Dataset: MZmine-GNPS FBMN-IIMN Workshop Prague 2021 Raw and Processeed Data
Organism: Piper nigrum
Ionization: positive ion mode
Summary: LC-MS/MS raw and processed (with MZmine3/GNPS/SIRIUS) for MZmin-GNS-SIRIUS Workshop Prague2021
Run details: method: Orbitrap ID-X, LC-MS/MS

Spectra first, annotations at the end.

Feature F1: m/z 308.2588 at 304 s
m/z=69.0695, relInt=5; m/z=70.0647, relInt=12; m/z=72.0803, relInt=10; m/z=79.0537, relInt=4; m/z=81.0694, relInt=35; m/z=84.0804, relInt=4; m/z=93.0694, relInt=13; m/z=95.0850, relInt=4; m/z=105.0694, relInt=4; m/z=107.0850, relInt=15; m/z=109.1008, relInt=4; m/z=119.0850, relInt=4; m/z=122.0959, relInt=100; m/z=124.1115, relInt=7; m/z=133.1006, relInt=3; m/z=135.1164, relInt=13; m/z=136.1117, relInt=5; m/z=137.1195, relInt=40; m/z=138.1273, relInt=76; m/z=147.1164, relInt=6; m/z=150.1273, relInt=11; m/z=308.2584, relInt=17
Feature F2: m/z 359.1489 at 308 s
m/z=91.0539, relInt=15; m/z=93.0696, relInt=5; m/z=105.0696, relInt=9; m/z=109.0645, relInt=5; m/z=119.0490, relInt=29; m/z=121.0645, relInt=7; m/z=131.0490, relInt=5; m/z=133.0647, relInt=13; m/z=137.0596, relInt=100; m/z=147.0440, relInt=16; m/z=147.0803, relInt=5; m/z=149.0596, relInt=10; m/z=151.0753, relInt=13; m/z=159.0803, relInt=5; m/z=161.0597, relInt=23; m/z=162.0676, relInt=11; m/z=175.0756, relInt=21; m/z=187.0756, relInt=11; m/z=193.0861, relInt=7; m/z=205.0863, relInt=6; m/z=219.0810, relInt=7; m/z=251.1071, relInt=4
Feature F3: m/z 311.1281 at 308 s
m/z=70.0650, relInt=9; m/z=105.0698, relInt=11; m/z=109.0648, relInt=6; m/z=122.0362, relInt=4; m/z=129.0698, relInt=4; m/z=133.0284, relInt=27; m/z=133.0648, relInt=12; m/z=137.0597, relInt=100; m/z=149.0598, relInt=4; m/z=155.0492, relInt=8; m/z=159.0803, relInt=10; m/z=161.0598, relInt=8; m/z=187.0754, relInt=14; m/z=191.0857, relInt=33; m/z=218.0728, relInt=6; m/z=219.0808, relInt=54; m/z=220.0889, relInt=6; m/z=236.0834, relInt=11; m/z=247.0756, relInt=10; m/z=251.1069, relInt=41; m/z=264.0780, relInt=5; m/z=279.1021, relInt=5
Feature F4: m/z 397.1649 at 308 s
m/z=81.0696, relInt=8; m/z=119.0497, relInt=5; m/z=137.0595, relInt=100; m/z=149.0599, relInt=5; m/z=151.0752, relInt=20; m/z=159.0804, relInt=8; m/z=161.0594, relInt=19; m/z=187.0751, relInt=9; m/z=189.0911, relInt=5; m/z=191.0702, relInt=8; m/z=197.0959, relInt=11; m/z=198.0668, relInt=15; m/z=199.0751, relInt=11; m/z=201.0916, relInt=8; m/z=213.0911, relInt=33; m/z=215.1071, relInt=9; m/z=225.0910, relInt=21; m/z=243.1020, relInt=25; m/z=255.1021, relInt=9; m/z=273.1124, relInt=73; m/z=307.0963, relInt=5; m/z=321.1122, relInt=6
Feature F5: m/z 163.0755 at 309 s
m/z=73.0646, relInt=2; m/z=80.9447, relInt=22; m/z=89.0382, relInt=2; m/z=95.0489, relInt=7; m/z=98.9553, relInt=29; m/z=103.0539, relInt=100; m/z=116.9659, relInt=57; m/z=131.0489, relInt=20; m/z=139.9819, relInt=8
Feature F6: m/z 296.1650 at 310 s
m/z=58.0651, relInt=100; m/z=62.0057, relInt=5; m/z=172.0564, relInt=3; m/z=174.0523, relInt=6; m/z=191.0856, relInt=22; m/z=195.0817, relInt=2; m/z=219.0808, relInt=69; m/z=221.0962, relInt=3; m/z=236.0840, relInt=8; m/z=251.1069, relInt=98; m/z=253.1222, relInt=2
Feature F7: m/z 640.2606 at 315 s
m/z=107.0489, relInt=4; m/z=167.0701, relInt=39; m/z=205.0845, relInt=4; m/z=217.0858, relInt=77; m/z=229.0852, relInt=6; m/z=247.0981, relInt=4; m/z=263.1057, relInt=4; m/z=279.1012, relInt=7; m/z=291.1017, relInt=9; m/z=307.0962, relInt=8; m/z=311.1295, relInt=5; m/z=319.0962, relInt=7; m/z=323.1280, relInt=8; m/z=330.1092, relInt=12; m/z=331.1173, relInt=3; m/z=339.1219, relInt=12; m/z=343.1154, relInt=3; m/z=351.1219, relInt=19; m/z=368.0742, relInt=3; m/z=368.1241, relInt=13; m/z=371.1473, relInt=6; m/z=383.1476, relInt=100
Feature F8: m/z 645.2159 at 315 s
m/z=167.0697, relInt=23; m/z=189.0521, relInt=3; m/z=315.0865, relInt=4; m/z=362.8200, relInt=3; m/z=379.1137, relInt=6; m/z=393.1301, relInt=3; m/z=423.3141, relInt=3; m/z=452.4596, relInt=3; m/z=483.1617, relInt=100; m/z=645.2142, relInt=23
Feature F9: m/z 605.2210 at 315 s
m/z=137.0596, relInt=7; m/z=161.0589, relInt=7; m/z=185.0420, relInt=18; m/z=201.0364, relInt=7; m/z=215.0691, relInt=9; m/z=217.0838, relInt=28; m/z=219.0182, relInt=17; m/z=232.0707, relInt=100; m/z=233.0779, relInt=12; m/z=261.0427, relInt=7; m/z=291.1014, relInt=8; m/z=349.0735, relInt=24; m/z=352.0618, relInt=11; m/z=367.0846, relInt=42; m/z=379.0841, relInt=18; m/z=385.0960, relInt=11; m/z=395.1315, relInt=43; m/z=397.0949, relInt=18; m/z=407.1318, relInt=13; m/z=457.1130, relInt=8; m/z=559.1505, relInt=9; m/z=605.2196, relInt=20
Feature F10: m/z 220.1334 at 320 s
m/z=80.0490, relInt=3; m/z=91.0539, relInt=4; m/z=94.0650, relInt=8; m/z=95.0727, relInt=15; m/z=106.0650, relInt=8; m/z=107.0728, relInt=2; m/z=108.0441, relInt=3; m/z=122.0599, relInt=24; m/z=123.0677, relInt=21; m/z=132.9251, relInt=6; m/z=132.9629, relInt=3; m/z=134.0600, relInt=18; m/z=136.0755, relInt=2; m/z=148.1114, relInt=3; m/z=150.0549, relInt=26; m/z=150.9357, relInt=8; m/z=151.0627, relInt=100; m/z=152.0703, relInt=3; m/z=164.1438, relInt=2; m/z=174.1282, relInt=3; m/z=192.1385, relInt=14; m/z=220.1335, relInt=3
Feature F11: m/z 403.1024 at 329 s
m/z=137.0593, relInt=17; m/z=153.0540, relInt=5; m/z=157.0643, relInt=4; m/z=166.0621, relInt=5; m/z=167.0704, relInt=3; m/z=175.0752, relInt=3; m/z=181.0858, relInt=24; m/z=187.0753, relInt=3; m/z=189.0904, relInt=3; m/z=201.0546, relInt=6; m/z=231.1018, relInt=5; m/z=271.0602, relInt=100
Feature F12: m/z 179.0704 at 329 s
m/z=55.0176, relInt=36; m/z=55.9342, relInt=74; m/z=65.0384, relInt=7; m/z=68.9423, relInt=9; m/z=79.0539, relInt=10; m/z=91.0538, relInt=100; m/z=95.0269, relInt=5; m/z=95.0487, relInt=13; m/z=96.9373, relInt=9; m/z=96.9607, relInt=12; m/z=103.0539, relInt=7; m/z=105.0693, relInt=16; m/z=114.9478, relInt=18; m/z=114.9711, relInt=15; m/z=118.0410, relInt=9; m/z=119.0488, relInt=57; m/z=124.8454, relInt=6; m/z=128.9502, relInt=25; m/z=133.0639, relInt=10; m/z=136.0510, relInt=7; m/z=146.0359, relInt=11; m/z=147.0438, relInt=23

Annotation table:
F1 (308.2588): Composition C19H34NO2+; not identified further. (p = 1.00).
Peaks: 69.0695 = C5H9+; 70.0647 = C4H8N+; 72.0803 = C4H10N+; 79.0537 = C6H7+; 81.0694 = C6H9+; 93.0694 = C7H9+; 105.0694 = C8H9+; 107.0850 = C8H11+; 119.0850 = C9H11+; 122.0959 = C8H12N+; 124.1115 = C8H14N+; 135.1164 = C10H15+; 136.1117 = C9H14N+; 138.1273 = C9H16N+; 147.1164 = C11H15+; 150.1273 = C10H16N+; 308.2584 = C19H34NO2+ (precursor)
F2 (359.1489): Composition C20H23O6+; not identified further.
Peaks: 91.0539 = C7H7+; 93.0696 = C7H9+; 105.0696 = C8H9+; 109.0645 = C7H9O+; 119.0490 = C8H7O+; 121.0645 = C8H9O+; 131.0490 = C9H7O+; 133.0647 = C9H9O+; 137.0596 = C8H9O2+; 147.0440 = C9H7O2+; 147.0803 = C10H11O+; 149.0596 = C9H9O2+; 151.0753 = C9H11O2+; 159.0803 = C11H11O+; 161.0597 = C10H9O2+; 162.0676 = C10H10O2+•; 175.0756 = C11H11O2+; 187.0756 = C12H11O2+; 193.0861 = C11H13O3+; 205.0863 = C12H13O3+
F3 (311.1281): Composition C19H19O4+; not identified further. (p = 1.00).
Peaks: 105.0698 = C8H9+; 109.0648 = C7H9O+; 133.0284 = C8H5O2+; 133.0648 = C9H9O+; 137.0597 = C8H9O2+; 155.0492 = C11H7O+; 159.0803 = C11H11O+; 161.0598 = C10H9O2+; 187.0754 = C12H11O2+; 191.0857 = C15H11+; 219.0808 = C16H11O+ (C3H8O3 lost); 236.0834 = C16H12O2+•; 247.0756 = C17H11O2+ (C2H8O2 lost); 251.1069 = C17H15O2+ (C2H4O2 lost)
F4 (397.1649): Composition C23H25O6+; not identified further.
Peaks: 81.0696 = C6H9+; 119.0497 = C8H7O+; 137.0595 = C8H9O2+; 149.0599 = C9H9O2+; 151.0752 = C9H11O2+; 159.0804 = C11H11O+; 161.0594 = C10H9O2+; 187.0751 = C12H11O2+; 189.0911 = C12H13O2+; 191.0702 = C11H11O3+; 197.0959 = C14H13O+; 198.0668 = C13H10O2+•; 199.0751 = C13H11O2+; 213.0911 = C14H13O2+; 225.0910 = C15H13O2+; 273.1124 = C16H17O4+; 307.0963 = C19H15O4+ (C4H10O2 lost); 321.1122 = C20H17O4+ (C3H8O2 lost)
F5 (163.0755): Composition C10H11O2+; not identified further. (p = 0.94).
Peaks: 95.0489 = C6H7O+ (C4H4O lost); 103.0539 = C8H7+ (C2H4O2 lost); 131.0489 = C9H7O+ (CH4O lost)
F6 (296.1650): Likely formula C19H22NO2 ([M]+, ion C19H22NO2+). Likely class: Aporphines.
Possible structures for C19H22NO2 [M]+ (probability): COc1ccc2c(c1O)-c1cccc3c1C(C2)[N+](C)(C)CC3 0.14; COc1cc2c3c(c1O)-c1ccccc1CC3[N+](C)(C)CC2 (in silico) 0.12; Annonamine, COc1c(O)cc2c3c1-c1ccccc1CC3[N+](C)(C)CC2 0.08; other 0.66
Peaks: 58.0651 = C3H8N+; 191.0856 = C15H11+; 219.0808 = C16H11O+ (C3H11NO lost); 251.1069 = C17H15O2+ (C2H7N lost)
F7 (640.2606): Likely formula C30H38O14 ([M+NH4]+, ion C30H42NO14+).
Possible structures for C30H38O14 [M+NH4]+ (probability): COc1cc(C2OCC3C(c4cc(OC)c(OC5OC(COC(C)=O)C(O)C(O)C5O)c(OC)c4)OCC23)cc(OC)c1O 0.12; other 0.88
Peaks: 107.0489 = C7H7O+; 167.0701 = C9H11O3+; 205.0845 = C12H13O3+; 217.0858 = C13H13O3+; 229.0852 = C14H13O3+; 279.1012 = C18H15O3+; 291.1017 = C19H15O3+; 307.0962 = C19H15O4+; 319.0962 = C20H15O4+; 323.1280 = C20H19O4+; 330.1092 = C18H18O6+•; 339.1219 = C20H19O5+; 351.1219 = C21H19O5+; 368.1241 = C21H20O6+•; 371.1473 = C21H23O6+; 383.1476 = C22H23O6+
F8 (645.2159): Likely formula C30H38O14 ([M+Na]+, ion C30H38NaO14+).
Peaks: 167.0697 = C9H11O3+; 315.0865 = C17H15O6+; 379.1137 = C20H20NaO6+; 483.1617 = C24H28NaO9+; 645.2142 = C30H38NaO14+ (precursor)
F9 (605.2210): Likely formula C28H38O13 ([M+Na]+, ion C28H38NaO13+). (p = 0.99).
Peaks: 137.0596 = C8H9O2+; 161.0589 = C10H9O2+; 185.0420 = C6H10NaO5+; 201.0364 = C6H10NaO6+; 215.0691 = C13H11O3+; 217.0838 = C11H14NaO3+; 232.0707 = C11H13NaO4+•; 233.0779 = C11H14NaO4+; 291.1014 = C19H15O3+; 349.0735 = C11H18NaO11+; 352.0618 = C12H16O12+•; 379.0841 = C12H20NaO12+; 385.0960 = C13H21O13+; 407.1318 = C20H23O9+; 605.2196 = C28H38NaO13+ (precursor)
F10 (220.1334): Likely formula C13H17NO2 ([M+H]+, ion C13H18NO2+). (p = 0.72).
Peaks: 94.0650 = C6H8N+; 106.0650 = C7H8N+; 122.0599 = C7H8NO+ (C6H10O lost); 123.0677 = C7H9NO+•; 134.0600 = C8H8NO+ (C5H10O lost); 150.0549 = C8H8NO2+ (C5H10 lost); 151.0627 = C8H9NO2+•; 192.1385 = C12H18NO+ (CO lost); 220.1335 = C13H18NO2+ (precursor)
F11 (403.1024): Likely formula C20H18O9 ([M+H]+, ion C20H19O9+). (p = 0.92).
Possible structures (probability): Frangulin B, Cc1cc(O)c2c(c1)C(=O)c1cc(OC3OCC(O)(CO)C3O)cc(O)c1C2=O as [M+H]+ 0.43; Taccalin, Oc1ccc(-c2[o+]c3cc(O)cc(O)c3cc2OC2OCC(O)C(O)C2O)cc1 as [M]+ 0.04; OCC1OC(Oc2cc3c(O)cc(O)cc3[o+]c2-c2ccc(O)cc2)C(O)C1O as [M]+ 0.04; other 0.49
Peaks: 137.0593 = C8H9O2+; 153.0540 = C8H9O3+; 181.0858 = C10H13O3+; 201.0546 = C12H9O3+; 231.1018 = C14H15O3+; 271.0602 = C15H11O5+
F12 (179.0704): Composition C10H11O3+; not identified further. Possibly formed in the source. (p = 1.00).
Peaks: 55.0176 = C3H3O+; 65.0384 = C5H5+; 79.0539 = C6H7+; 91.0538 = C7H7+ (C3H4O3 lost); 95.0487 = C6H7O+ (C4H4O2 lost); 103.0539 = C8H7+ (C2H4O3 lost); 105.0693 = C8H9+ (C2H2O3 lost); 119.0488 = C8H7O+ (C2H4O2 lost); 133.0639 = C9H9O+ (CH2O2 lost); 146.0359 = C9H6O2+•; 147.0438 = C9H7O2+ (CH4O lost)
